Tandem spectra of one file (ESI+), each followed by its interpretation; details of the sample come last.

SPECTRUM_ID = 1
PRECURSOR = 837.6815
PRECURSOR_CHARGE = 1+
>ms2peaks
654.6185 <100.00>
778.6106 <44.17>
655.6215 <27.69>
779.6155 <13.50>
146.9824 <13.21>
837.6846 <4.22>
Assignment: Likely formula C47H95N2O6P ([M+Na]+, ion C47H95N2NaO6P+). Likely class: Sphingolipids. RT = 24.2 min.
Peak assignments: 146.9824 = C2H5NaO4P+ | 778.6106 = C44H86NNaO6P+ (C3H9N lost) | 837.6846 = C47H95N2NaO6P+ precursor

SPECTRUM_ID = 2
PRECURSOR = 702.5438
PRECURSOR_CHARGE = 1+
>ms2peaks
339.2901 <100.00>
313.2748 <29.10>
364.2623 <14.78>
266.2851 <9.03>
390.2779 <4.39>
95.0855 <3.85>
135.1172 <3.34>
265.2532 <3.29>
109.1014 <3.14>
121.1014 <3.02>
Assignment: Likely formula C39H76NO7P ([M+H]+, ion C39H77NO7P+). Likely class: Glycerophospholipids. RT = 21.7 min.
Peak assignments: 266.2851 = C18H36N+ | 313.2748 = C19H37O3+ | 339.2901 = C21H39O3+ | 364.2623 = C18H39NO4P+ | 390.2779 = C20H41NO4P+

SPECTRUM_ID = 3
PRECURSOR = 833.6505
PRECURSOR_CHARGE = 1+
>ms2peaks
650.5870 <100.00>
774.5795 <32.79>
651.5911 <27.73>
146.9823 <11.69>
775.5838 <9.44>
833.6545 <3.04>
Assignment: Likely formula C47H91N2O6P ([M+Na]+, ion C47H91N2NaO6P+). RT = 22.2 min.
Peak assignments: 146.9823 = C2H5NaO4P+ | 774.5795 = C44H82NNaO6P+ (C3H9N lost) | 833.6545 = C47H91N2NaO6P+ precursor

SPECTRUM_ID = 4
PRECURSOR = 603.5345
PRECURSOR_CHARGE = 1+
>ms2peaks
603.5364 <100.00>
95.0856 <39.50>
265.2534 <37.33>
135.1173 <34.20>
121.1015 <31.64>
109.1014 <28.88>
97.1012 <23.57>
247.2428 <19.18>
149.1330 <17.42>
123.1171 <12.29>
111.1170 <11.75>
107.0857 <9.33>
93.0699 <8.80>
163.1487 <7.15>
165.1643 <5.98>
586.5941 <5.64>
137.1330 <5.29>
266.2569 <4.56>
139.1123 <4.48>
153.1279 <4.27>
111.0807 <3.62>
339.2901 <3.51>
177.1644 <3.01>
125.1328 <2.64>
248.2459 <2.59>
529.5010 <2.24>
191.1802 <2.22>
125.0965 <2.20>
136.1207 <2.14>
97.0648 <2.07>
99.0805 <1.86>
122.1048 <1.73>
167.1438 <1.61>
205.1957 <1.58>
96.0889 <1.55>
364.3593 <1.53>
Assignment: Likely formula C39H72O5 ([M+H-H2O]+, ion C39H71O4+). Likely class: Glycerolipids. RT = 23.3 min.
Peak assignments: 93.0699 = C7H9+ | 95.0856 = C7H11+ | 97.0648 = C6H9O+ | 97.1012 = C7H13+ | 99.0805 = C6H11O+ | 107.0857 = C8H11+ | 109.1014 = C8H13+ | 111.0807 = C7H11O+ | 111.1170 = C8H15+ | 121.1015 = C9H13+ | 123.1171 = C9H15+ | 125.0965 = C8H13O+ | 125.1328 = C9H17+ | 135.1173 = C10H15+ | 137.1330 = C10H17+ | 139.1123 = C9H15O+ | 149.1330 = C11H17+ | 153.1279 = C10H17O+ | 163.1487 = C12H19+ | 165.1643 = C12H21+ | 167.1438 = C11H19O+ | 177.1644 = C13H21+ | 191.1802 = C14H23+ | 247.2428 = C18H31+ | 265.2534 = C18H33O+ | 339.2901 = C21H39O3+ | 529.5010 = C36H65O2+ (C3H6O2 lost) | 603.5364 = C39H71O4+ precursor

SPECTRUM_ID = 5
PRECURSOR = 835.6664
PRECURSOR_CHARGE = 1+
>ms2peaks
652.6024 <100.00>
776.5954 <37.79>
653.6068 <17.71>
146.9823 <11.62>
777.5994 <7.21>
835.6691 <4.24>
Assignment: [M+Na]+ of SM 42:2;O2, C47H93N2O6P. RT = 23.4 min.
Peak assignments: 146.9823 = C2H5NaO4P+ | 776.5954 = C44H84NNaO6P+ (C3H9N lost) | 835.6691 = C47H93N2NaO6P+ precursor

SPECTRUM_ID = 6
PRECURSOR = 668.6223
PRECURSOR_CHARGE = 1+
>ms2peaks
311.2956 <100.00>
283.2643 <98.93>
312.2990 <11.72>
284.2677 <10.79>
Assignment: Tentative composition C41H82NO5+. RT = 23.6 min.
Peak assignments: 283.2643 = C18H35O2+ | 311.2956 = C20H39O2+

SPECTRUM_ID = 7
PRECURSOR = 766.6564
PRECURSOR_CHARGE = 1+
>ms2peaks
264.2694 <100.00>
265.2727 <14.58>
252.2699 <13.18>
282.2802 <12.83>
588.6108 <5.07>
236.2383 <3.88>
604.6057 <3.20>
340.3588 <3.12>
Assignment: Likely formula C46H89NO8 ([M+H-H2O]+, ion C46H88NO7+). Likely class: Sphingolipids. RT = 23.5 min.
Peak assignments: 252.2699 = C17H34N+ | 264.2694 = C18H34N+ | 282.2802 = C18H36NO+ | 588.6108 = C40H78NO+

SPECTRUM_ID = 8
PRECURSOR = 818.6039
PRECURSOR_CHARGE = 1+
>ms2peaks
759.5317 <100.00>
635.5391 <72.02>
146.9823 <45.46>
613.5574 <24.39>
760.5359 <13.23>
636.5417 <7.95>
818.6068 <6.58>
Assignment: Likely formula C46H86NO7P ([M+Na]+, ion C46H86NNaO7P+). Likely class: Glycerophospholipids. RT = 21.7 min.
Peak assignments: 146.9823 = C2H5NaO4P+ | 613.5574 = C41H73O3+ | 759.5317 = C43H77NaO7P+ (C3H9N lost) | 818.6068 = C46H86NNaO7P+ precursor

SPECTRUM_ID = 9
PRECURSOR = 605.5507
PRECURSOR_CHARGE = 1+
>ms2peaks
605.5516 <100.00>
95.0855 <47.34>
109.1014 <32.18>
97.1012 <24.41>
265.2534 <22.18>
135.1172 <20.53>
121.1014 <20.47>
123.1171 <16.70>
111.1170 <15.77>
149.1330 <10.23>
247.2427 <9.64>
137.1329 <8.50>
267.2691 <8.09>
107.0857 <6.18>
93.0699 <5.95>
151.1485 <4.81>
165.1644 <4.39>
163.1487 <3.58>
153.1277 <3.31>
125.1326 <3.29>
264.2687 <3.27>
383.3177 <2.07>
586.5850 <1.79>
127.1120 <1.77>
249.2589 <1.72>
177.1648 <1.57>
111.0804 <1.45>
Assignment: Likely formula C39H74O5 ([M+H-H2O]+, ion C39H73O4+). Likely class: Glycerolipids. RT = 22.3 min.
Peak assignments: 93.0699 = C7H9+ | 95.0855 = C7H11+ | 97.1012 = C7H13+ | 107.0857 = C8H11+ | 109.1014 = C8H13+ | 111.1170 = C8H15+ | 121.1014 = C9H13+ | 123.1171 = C9H15+ | 125.1326 = C9H17+ | 135.1172 = C10H15+ | 137.1329 = C10H17+ | 149.1330 = C11H17+ | 151.1485 = C11H19+ | 153.1277 = C10H17O+ | 163.1487 = C12H19+ | 165.1644 = C12H21+ | 247.2427 = C18H31+ | 265.2534 = C18H33O+ | 267.2691 = C18H35O+ | 383.3177 = C23H43O4+ | 605.5516 = C39H73O4+ precursor

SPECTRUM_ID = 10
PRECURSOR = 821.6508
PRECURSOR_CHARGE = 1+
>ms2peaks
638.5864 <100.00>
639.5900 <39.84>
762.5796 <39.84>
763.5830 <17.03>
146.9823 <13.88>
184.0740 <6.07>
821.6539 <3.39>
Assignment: Likely formula C46H91N2O6P ([M+Na]+, ion C46H91N2NaO6P+). RT = 22.6 min.
Peak assignments: 146.9823 = C2H5NaO4P+ | 762.5796 = C43H82NNaO6P+ (C3H9N lost) | 821.6539 = C46H91N2NaO6P+ precursor

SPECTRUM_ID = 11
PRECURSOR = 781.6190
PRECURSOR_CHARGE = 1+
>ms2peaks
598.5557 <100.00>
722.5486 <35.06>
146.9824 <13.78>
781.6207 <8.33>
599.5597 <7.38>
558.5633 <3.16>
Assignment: Likely formula C43H87N2O6P ([M+Na]+, ion C43H87N2NaO6P+). Likely class: Sphingolipids. RT = 22.0 min.
Peak assignments: 146.9824 = C2H5NaO4P+ | 722.5486 = C40H78NNaO6P+ (C3H9N lost) | 781.6207 = C43H87N2NaO6P+ precursor

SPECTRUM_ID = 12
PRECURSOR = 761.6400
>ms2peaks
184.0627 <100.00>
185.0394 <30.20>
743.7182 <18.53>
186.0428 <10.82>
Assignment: Unassigned. RT = 22.0 min

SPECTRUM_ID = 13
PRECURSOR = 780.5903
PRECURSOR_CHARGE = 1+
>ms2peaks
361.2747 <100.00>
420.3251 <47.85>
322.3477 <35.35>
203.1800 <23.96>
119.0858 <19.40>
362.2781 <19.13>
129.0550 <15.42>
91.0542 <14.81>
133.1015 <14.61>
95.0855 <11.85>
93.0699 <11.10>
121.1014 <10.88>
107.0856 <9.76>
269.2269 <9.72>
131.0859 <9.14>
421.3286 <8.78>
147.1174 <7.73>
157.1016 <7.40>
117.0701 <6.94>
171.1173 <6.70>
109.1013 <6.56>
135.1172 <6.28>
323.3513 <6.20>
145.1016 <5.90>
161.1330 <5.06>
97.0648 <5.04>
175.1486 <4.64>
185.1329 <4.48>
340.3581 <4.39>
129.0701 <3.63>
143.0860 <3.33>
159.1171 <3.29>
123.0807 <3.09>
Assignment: Ion formula C45H83NO7P+; adduct and structure open. Likely class: Glycerophospholipids. RT = 23.0 min.
Peak assignments: 91.0542 = C7H7+ | 93.0699 = C7H9+ | 95.0855 = C7H11+ | 97.0648 = C6H9O+ | 107.0856 = C8H11+ | 109.1013 = C8H13+ | 117.0701 = C9H9+ | 119.0858 = C9H11+ | 121.1014 = C9H13+ | 129.0550 = C6H9O3+ | 131.0859 = C10H11+ | 133.1015 = C10H13+ | 135.1172 = C10H15+ | 145.1016 = C11H13+ | 147.1174 = C11H15+ | 157.1016 = C12H13+ | 161.1330 = C12H17+ | 171.1173 = C13H15+ | 175.1486 = C13H19+ | 185.1329 = C14H17+ | 203.1800 = C15H23+ | 269.2269 = C20H29+ | 322.3477 = C22H44N+ | 340.3581 = C22H46NO+ | 361.2747 = C23H37O3+

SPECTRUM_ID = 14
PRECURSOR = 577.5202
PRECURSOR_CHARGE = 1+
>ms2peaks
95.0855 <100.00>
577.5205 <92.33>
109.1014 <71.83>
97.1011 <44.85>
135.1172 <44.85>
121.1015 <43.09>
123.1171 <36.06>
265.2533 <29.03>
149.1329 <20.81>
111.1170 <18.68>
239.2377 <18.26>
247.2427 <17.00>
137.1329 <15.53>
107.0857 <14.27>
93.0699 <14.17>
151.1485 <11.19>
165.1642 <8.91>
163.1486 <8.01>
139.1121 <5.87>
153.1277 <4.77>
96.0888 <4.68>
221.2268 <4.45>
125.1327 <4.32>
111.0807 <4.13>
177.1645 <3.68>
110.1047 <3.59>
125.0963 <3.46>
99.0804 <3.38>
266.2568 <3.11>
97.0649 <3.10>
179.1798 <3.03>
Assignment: Ion formula C37H69O4+; adduct and structure open. Likely class: Glycerolipids. RT = 23.3 min.
Peak assignments: 93.0699 = C7H9+ | 95.0855 = C7H11+ | 97.1011 = C7H13+ | 107.0857 = C8H11+ | 109.1014 = C8H13+ | 111.0807 = C7H11O+ | 111.1170 = C8H15+ | 121.1015 = C9H13+ | 123.1171 = C9H15+ | 125.1327 = C9H17+ | 135.1172 = C10H15+ | 137.1329 = C10H17+ | 139.1121 = C9H15O+ | 149.1329 = C11H17+ | 151.1485 = C11H19+ | 153.1277 = C10H17O+ | 163.1486 = C12H19+ | 165.1642 = C12H21+ | 221.2268 = C16H29+ | 239.2377 = C16H31O+ | 247.2427 = C18H31+ | 265.2533 = C18H33O+ | 577.5205 = C37H69O4+ precursor

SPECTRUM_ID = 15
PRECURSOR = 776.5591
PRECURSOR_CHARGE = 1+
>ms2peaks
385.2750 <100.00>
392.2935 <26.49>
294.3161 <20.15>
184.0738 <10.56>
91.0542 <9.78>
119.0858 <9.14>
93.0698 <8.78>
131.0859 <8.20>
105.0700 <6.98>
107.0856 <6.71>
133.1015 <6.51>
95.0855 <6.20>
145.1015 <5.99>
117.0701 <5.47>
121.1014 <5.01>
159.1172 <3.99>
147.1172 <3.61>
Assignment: Ion formula C45H79NO7P+; adduct and structure open. RT = 21.5 min.
Peak assignments: 91.0542 = C7H7+ | 93.0698 = C7H9+ | 95.0855 = C7H11+ | 105.0700 = C8H9+ | 107.0856 = C8H11+ | 117.0701 = C9H9+ | 119.0858 = C9H11+ | 121.1014 = C9H13+ | 131.0859 = C10H11+ | 133.1015 = C10H13+ | 145.1015 = C11H13+ | 184.0738 = C5H15NO4P+ | 294.3161 = C20H40N+ | 385.2750 = C25H37O3+ | 392.2935 = C20H43NO4P+

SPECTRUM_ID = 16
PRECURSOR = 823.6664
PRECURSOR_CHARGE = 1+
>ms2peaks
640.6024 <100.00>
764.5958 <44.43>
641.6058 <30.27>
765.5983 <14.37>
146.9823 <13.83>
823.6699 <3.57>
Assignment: Likely formula C46H93N2O6P ([M+Na]+, ion C46H93N2NaO6P+). Likely class: Sphingolipids. RT = 23.7 min.
Peak assignments: 146.9823 = C2H5NaO4P+ | 764.5958 = C43H84NNaO6P+ (C3H9N lost) | 823.6699 = C46H93N2NaO6P+ precursor

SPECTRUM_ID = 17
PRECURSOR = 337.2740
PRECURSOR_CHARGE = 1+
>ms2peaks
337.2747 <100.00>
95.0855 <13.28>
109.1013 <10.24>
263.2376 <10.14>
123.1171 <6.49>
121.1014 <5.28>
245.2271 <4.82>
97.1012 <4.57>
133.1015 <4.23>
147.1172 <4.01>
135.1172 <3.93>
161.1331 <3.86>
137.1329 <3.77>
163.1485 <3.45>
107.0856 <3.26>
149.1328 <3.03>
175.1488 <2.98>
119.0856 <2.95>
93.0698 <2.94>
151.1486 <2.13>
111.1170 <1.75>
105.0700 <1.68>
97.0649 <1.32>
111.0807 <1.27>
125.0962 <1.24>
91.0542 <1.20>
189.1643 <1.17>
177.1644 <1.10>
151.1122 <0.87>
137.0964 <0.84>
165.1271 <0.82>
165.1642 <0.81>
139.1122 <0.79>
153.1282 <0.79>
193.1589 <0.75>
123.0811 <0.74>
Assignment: Ion formula C21H37O3+; adduct and structure open. RT = 22.5 min.
Peak assignments: 91.0542 = C7H7+ | 93.0698 = C7H9+ | 95.0855 = C7H11+ | 97.0649 = C6H9O+ | 97.1012 = C7H13+ | 105.0700 = C8H9+ | 107.0856 = C8H11+ | 109.1013 = C8H13+ | 111.0807 = C7H11O+ | 111.1170 = C8H15+ | 119.0856 = C9H11+ | 121.1014 = C9H13+ | 123.0811 = C8H11O+ | 123.1171 = C9H15+ | 125.0962 = C8H13O+ | 133.1015 = C10H13+ | 135.1172 = C10H15+ | 137.0964 = C9H13O+ | 137.1329 = C10H17+ | 139.1122 = C9H15O+ | 147.1172 = C11H15+ | 149.1328 = C11H17+ | 151.1122 = C10H15O+ | 151.1486 = C11H19+ | 153.1282 = C10H17O+ | 161.1331 = C12H17+ | 163.1485 = C12H19+ | 165.1271 = C11H17O+ | 165.1642 = C12H21+ | 175.1488 = C13H19+ | 177.1644 = C13H21+ | 189.1643 = C14H21+ | 193.1589 = C13H21O+ | 245.2271 = C18H29+ (C3H8O3 lost) | 263.2376 = C18H31O+ (C3H6O2 lost) | 337.2747 = C21H37O3+ precursor

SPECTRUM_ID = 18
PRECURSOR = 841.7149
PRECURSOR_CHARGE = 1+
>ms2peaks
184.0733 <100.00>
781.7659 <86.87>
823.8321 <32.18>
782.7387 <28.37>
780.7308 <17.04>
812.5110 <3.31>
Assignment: sphingomyelin; SM 44:2;O2; C49H97N2O6P; [M+H]+. RT = 24.3 min.
Peak assignments: 184.0733 = C5H15NO4P+

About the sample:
Acquired on: LTQ Velos ETD
Preparation in this study: Plasma extracted with MPLEx (chloroform/methanol 2:1); lipids analysed by UPLC CSH column, ESI positive mode, Velos-ETD Orbitrap with HCD/CID fragmentation.
Study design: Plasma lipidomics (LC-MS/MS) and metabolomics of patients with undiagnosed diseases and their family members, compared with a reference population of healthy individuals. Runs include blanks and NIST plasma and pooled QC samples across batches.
Run type: pooled QC
Method: LC-MS/MS lipidomics, positive mode
Data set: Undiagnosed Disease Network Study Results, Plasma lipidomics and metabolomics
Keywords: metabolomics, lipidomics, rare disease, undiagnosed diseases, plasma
